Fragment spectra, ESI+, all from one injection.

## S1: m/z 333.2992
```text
57.0703	34 (C4H9+)
71.0857	30 (C5H11+)
80.0405	3
80.9481	12
85.1012	16 (C6H13+)
87.0441	6 (C4H7O2+)
89.0597	100
107.0699	4 (C4H11O3+)
107.9668	5
133.0857	16
151.0964	42 (C6H15O4+)
```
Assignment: The ion is C19H41O4+. Class: Organooxygen compounds. Confidence 1.00. Retention 163 s.

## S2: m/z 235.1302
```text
57.0703	7 (C4H9+)
73.0287	4 (C3H5O2+)
128.0021	4
135.0334	5
179.1066	25 (C11H15O2+)
211.9398	9
220.8682	4
235.1307	100 (C12H20NaO3+ (precursor))
```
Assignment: The ion is C12H20NaO3+. Another ion of the same compound would help confirm this. Confidence 0.93. Retention 134 s.

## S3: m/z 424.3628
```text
57.0703	25 (C4H9+)
69.0699	1
71.0858	24 (C5H11+)
73.0650	3
85.1012	17 (C6H13+)
87.0440	2
89.0597	100
90.0631	3
97.1012	2
99.1168	2
107.0702	2
111.1168	2
117.0913	1
133.0859	52
134.0892	2
151.0967	5 (C6H15O4+)
177.1122	10
195.1230	3
239.1488	28 (C10H23O6+)
240.1526	1
257.2475	2
407.3365	14 (C22H47O6+)
```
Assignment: [M+NH4]+ of C22H46O6: Laureth-5, CCCCCCCCCCCCOCCOCCOCCOCCOCCO, or an isomer much like it. Class: Organooxygen compounds. Confidence 0.94. Retention 160 s.
Chance of each structure for C22H46O6 [M+NH4]+: Laureth-5, CCCCCCCCCCCCOCCOCCOCCOCCOCCO 0.35; CCCCCC(C)CCCCCOCCOCCOCCOCCOCCO 0.07; CCCCCCCCC(C)CCOCCOCCOCCOCCOCCO 0.06; CCCCCCC(C)CCCCOCCOCCOCCOCCOCCO 0.03; none of these 0.49

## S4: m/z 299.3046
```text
55.0546	4
57.0704	15 (C4H9+)
69.0701	4
71.0858	4 (C5H11+)
80.9480	5
81.0699	5 (C6H9+)
83.0855	6 (C6H11+)
89.0597	5
90.9768	7
95.0853	13 (C7H11+)
99.0916	4
124.1585	3
133.0856	4
158.1906	5 (C10H24N+)
162.9974	8
167.1691	3
186.2219	14 (C12H28N+)
258.2782	8 (C16H36NO+)
282.2784	100 (C18H36NO+)
283.2815	5
```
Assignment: Ion C18H39N2O+, likely [M+H]+ of C18H38N2O; structure open. Confidence 0.72. Retention 148 s.

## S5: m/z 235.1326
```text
57.0703	34 (C4H9+)
60.9928	7 (CHO3+)
73.0286	16 (C3H5O2+)
75.9379	8
79.0544	7 (C6H7+)
179.1063	35 (C11H15O2+)
217.1215	11 (C14H17O2+)
235.1337	100 (C14H19O3+ (precursor))
```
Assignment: The ion is C14H19O3+. Confidence 1.00. Retention 146 s.

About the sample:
Mass spectrometer: Q Exactive
Study design: Fecal metabolomics of mice on different diets (high-fat, low-fat, normal chow) comparing wild type with Fpr1 knockout mice, plus ob/ob mice. The study asks how Fpr1 loss and diet shape the gut metabolome in type 2 diabetes models.
Run type: blank
Data set: SEED - Fpr1
